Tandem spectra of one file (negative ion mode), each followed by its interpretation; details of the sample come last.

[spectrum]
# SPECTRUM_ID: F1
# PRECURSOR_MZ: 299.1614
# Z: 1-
* 59.007 -> 3
* 84.016 -> 3
* 116.071 -> 22 C5H10NO2-
* 130.087 -> 15 C6H12NO2-
* 138.092 -> 4 C8H12NO-
* 164.990 -> 3
* 168.066 -> 7 C8H10NO3-
* 182.082 -> 13 C9H12NO3-
* 183.152 -> 4
* 211.146 -> 6
* 211.181 -> 4 C12H23N2O- (C2O4 lost)
* 233.837 -> 4
* 255.173 -> 5
* 299.161 -> 100 C14H23N2O5- precursor
Result: C14H23N2O5-; most likely C14H24N2O5 as [M-H]-. No structure assigned. Class: Carboxylic acids and derivatives. Confidence 0.96. Retention 0.5 min. Energy setting: 57.

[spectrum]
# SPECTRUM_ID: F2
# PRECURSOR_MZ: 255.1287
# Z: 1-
* 57.975 -> 21 CNS-
* 62.934 -> 4
* 66.009 -> 57
* 99.996 -> 7
* 111.031 -> 10
* 121.065 -> 6 C8H9O-
* 143.003 -> 37
* 255.129 -> 100 C11H19N4OS- precursor
Result: C11H19N4OS-; most likely C11H20N4OS as [M-H]-. No structure assigned. Confidence 0.97. Retention 0.5 min. Energy setting: 57.

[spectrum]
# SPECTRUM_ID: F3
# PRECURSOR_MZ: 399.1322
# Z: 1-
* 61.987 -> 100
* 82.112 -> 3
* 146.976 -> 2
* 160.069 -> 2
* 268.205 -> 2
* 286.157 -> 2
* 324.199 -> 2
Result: Not annotated. Retention 0.4 min. Energy setting: 57.

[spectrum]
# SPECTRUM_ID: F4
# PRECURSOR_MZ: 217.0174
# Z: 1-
* 54.010 -> 4
* 79.957 -> 24
* 82.008 -> 4
* 122.037 -> 21
* 137.060 -> 100 C8H9O2- (SO3 lost)
* 201.817 -> 4
* 217.017 -> 81 C8H9O5S- precursor
Result: C8H9O5S-; most likely C8H10O5S as [M-H]-. No structure assigned. Class: Organic sulfuric acids and derivatives. Confidence 0.87. Retention 0.4 min. Energy setting: 57.
Structure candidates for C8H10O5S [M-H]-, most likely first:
2-methoxy-4-methylphenol sulfate, COc1cc(C)ccc1OS(=O)(=O)O, p=0.39
not listed, p=0.61

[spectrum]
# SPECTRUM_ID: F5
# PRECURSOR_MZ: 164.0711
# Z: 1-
* 61.987 -> 8
* 62.909 -> 8
* 71.892 -> 10
* 72.008 -> 46 C2H2NO2- (C7H8 lost)
* 147.045 -> 100 C9H7O2- (NH3 lost)
* 164.071 -> 67 C9H10NO2- precursor
Result: Best structure, with high confidence: Phenylalanine, NC(Cc1ccccc1)C(=O)O (C9H11NO2, [M-H]-). Confidence 0.96. Retention 0.4 min. Energy setting: 57.
Structure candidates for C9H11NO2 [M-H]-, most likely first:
Phenylalanine, NC(Cc1ccccc1)C(=O)O, p=0.96
not listed, p=0.04

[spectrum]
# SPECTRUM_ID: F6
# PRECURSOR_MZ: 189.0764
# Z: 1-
* 73.029 -> 5 C3H5O2-
* 79.956 -> 7
* 87.008 -> 6 C3H3O3-
* 99.081 -> 72 C6H11O- (C2H2O4 lost)
* 100.952 -> 3
* 107.049 -> 12 C7H7O- (CH6O4 lost)
* 108.021 -> 6
* 109.029 -> 73 C6H5O2- (C2H8O3 lost)
* 115.039 -> 100 C5H7O3- (C3H6O2 lost)
* 115.062 -> 2
* 127.076 -> 22 C7H11O2- (CH2O3 lost)
* 189.076 -> 99 C8H13O5- precursor
Result: The ion is C8H13O5-. Confidence 1.00. Retention 0.4 min. Energy setting: 57.

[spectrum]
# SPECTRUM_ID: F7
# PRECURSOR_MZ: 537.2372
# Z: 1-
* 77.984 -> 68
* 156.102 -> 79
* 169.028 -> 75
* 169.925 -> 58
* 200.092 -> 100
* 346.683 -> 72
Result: Unknown. Retention 0.5 min. Energy setting: 57.

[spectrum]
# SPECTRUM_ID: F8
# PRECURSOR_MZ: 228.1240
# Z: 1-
* 80.049 -> 4 C5H6N-
* 130.086 -> 6 C6H12NO2- (C5H6O2 lost)
* 156.139 -> 8 C9H18NO- (C2O3 lost)
* 183.970 -> 4
* 184.134 -> 100 C10H18NO2- (CO2 lost)
* 206.755 -> 3
* 228.124 -> 11 C11H18NO4- precursor
Result: C11H18NO4-; most likely C11H19NO4 as [M-H]-. No structure assigned. Class: Carboxylic acids and derivatives. Confidence 0.99. Retention 0.5 min. Energy setting: 57.

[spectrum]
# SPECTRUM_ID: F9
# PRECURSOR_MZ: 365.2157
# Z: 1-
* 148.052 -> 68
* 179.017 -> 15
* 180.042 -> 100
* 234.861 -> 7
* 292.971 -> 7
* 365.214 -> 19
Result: Not annotated. Retention 0.4 min. Energy setting: 57.

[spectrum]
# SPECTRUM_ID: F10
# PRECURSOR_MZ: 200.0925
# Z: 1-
* 82.065 -> 3
* 128.107 -> 9 C7H14NO- (C2O3 lost)
* 130.087 -> 54 C6H12NO2- (C3H2O2 lost)
* 156.102 -> 100 C8H14NO2- (CO2 lost)
* 156.140 -> 4
* 200.091 -> 4 C9H14NO4- precursor
Result: The ion is C9H14NO4-. Confidence 1.00. Retention 0.5 min. Energy setting: 57.

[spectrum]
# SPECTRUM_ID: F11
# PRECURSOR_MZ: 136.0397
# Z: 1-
* 66.939 -> 5
* 78.957 -> 4
* 92.050 -> 100 C6H6N- (CO2 lost)
* 122.908 -> 4
* 125.134 -> 5
* 136.040 -> 27 C7H6NO2- precursor
Result: C7H6NO2-; most likely C7H7NO2 as [M-H]-. No structure assigned. Confidence 0.95. Retention 0.5 min. Energy setting: 57.
Structure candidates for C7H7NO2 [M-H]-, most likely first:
N-Hydroxybenzamide, O=C(NO)c1ccccc1, p=0.06
2-Aminobenzoic acid, Nc1ccccc1C(=O)O, p=0.06
not listed, p=0.88

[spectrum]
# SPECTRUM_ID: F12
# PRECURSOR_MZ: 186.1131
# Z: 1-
* 114.092 -> 13 C6H12NO- (C3H4O2 lost)
* 116.071 -> 15 C5H10NO2- (C4H6O lost)
* 130.087 -> 21 C6H12NO2- (C3H4O lost)
* 142.053 -> 2
* 142.087 -> 100 C7H12NO2- (C2H4O lost)
* 142.124 -> 2
* 186.113 -> 19 C9H16NO3- precursor
Result: C9H16NO3-; most likely C9H17NO3 as [M-H]-. No structure assigned. Confidence 0.97. Retention 0.5 min. Energy setting: 57.

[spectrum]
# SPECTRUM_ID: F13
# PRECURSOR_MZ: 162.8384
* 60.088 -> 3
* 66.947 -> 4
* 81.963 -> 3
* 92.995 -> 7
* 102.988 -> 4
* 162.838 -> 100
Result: Unknown. Retention 0.5 min. Energy setting: 57.

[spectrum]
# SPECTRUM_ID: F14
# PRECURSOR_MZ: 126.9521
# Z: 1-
* 63.962 -> 6
* 79.956 -> 100
* 80.964 -> 55 HO3S- (CH2S lost)
* 126.952 -> 33 CH3O3S2- precursor
Result: CH3O3S2-; most likely CH4O3S2 as [M-H]-. No structure assigned. Confidence 0.99. Retention 0.4 min. Energy setting: 57.
Structure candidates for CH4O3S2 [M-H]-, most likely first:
sulfanylmethanesulfonic acid, O=S(=O)(O)CS, p=0.38
sulfosulfanylmethane, CSS(=O)(=O)O, p=0.37
not listed, p=0.25

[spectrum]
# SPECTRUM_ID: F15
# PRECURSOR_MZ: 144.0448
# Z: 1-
* 65.997 -> 1 C3NO- (C6H6 lost)
* 116.050 -> 2 C8H6N- (CO lost)
* 126.034 -> 2
* 142.029 -> 1
* 144.045 -> 100 C9H6NO- precursor
Result: C9H6NO-; most likely C9H7NO as [M-H]-. No structure assigned. Confidence 1.00. Retention 0.4 min. Energy setting: 57.

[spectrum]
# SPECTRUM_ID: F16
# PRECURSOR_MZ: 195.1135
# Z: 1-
* 79.956 -> 13
* 80.964 -> 1
* 84.045 -> 2
* 92.928 -> 2
* 95.024 -> 2
* 108.032 -> 13
* 130.991 -> 6
* 137.035 -> 55 C6H5N2O2- (C4H10 lost)
* 137.068 -> 1
* 151.087 -> 62 C8H11N2O- (C2H4O lost)
* 167.002 -> 1
* 170.033 -> 2
* 192.059 -> 1
* 195.113 -> 100 C10H15N2O2- precursor
Result: C10H15N2O2-; most likely C10H16N2O2 as [M-H]-. No structure assigned. Confidence 0.98. Retention 0.4 min. Energy setting: 57.
Structure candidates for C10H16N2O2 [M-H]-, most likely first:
CC(C)Cc1ncc(C(C)O)[nH]c1=O (in silico), p=0.13
CCC(C)c1ncc(C(C)O)[nH]c1=O (in silico), p=0.05
CC(C)Cc1cnc(C(C)O)c(=O)[nH]1 (in silico), p=0.04
not listed, p=0.78

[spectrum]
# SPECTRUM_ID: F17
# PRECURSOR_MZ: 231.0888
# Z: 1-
* 67.029 -> 3 C3H3N2-
* 91.029 -> 3 C5H3N2-
* 105.032 -> 4
* 151.051 -> 3 C7H7N2O2- (C4H4N2 lost)
* 169.070 -> 3
* 203.057 -> 7 C9H7N4O2- (C2H4 lost)
* 231.089 -> 100 C11H11N4O2- precursor
Result: Tentative composition C11H11N4O2-. Confidence 0.83. Retention 0.5 min. Energy setting: 57.
Structure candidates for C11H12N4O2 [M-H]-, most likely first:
O=C1NC(=Cc2c[nH]cn2)C(=O)N2CCCC12 (in silico), p=0.20
not listed, p=0.80

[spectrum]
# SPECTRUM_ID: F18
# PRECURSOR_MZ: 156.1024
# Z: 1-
* 57.975 -> 3
* 59.013 -> 3 C2H3O2- (C6H11N lost)
* 66.034 -> 3 C4H4N- (C4H10O2 lost)
* 72.880 -> 2
* 77.106 -> 2
* 82.065 -> 11 C5H8N- (C3H6O2 lost)
* 115.863 -> 2
* 128.107 -> 27 C7H14NO- (CO lost)
* 134.094 -> 2
* 139.980 -> 4
* 140.989 -> 9
* 156.102 -> 100 C8H14NO2- precursor
Result: The ion is C8H14NO2-. Confidence 0.99. Retention 0.5 min. Energy setting: 57.

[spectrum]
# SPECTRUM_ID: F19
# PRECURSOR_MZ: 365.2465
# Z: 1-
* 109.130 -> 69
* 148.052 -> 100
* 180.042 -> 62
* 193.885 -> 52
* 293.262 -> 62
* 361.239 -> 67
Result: Unknown. Retention 0.4 min. Energy setting: 57.

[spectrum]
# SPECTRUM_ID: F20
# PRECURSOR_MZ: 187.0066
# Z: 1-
* 79.956 -> 29
* 80.964 -> 3
* 92.995 -> 3
* 107.027 -> 3
* 107.049 -> 100 C7H7O- (SO3 lost)
* 116.995 -> 6
* 126.936 -> 2
* 187.007 -> 63 C7H7O4S- precursor
Result: C7H7O4S-; most likely C7H8O4S as [M-H]-. No structure assigned. Confidence 1.00. Retention 0.4 min. Energy setting: 57.
Structure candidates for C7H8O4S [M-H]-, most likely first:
p-Cresol sulfate, Cc1ccc(OS(=O)(=O)O)cc1, p=0.31
(3-methylphenyl) hydrogen sulfate, Cc1cccc(OS(=O)(=O)O)c1, p=0.10
o-cresol sulfate, Cc1ccccc1OS(=O)(=O)O, p=0.08
not listed, p=0.51

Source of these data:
Mass spectrometer: Thermo Q Exactive HF hybrid Orbitrap
Study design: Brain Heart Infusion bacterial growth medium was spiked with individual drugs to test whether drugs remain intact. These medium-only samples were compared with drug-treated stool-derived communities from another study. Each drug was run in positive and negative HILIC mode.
Medium: Brain Heart Infusion
Material: bacterial growth medium
Run type: medium control
Treatment: Linezolid
Dose: 20 µM
Dataset: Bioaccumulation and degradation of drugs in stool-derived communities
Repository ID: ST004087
